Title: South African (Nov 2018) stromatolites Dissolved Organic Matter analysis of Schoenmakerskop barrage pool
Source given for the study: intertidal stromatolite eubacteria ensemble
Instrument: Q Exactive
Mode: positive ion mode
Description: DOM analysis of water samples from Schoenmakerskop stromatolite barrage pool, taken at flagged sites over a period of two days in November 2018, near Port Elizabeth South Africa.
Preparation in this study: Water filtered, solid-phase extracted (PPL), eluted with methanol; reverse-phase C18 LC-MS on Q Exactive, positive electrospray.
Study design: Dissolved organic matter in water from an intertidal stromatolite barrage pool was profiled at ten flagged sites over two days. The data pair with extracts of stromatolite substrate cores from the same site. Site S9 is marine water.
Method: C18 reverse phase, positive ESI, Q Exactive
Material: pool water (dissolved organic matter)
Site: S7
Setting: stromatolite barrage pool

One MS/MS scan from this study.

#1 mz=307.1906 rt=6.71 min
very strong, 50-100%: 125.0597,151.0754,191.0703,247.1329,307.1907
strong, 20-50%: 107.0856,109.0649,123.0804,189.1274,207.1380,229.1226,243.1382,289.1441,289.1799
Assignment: The ion is C18H27O4+. (p = 0.99).
Fragment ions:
  307.1907 C18H27O4+ precursor
  289.1799 C18H25O3+ (H2O lost)
  247.1329 C15H19O3+ (C3H8O lost)
  243.1382 C16H19O2+ (C2H8O2 lost)
  229.1226 C15H17O2+ (C3H10O2 lost)
  207.1380 C13H19O2+
  191.0703 C11H11O3+
  189.1274 C13H17O+
  151.0754 C9H11O2+
  125.0597 C7H9O2+
  109.0649 C7H9O+
  107.0856 C8H11+
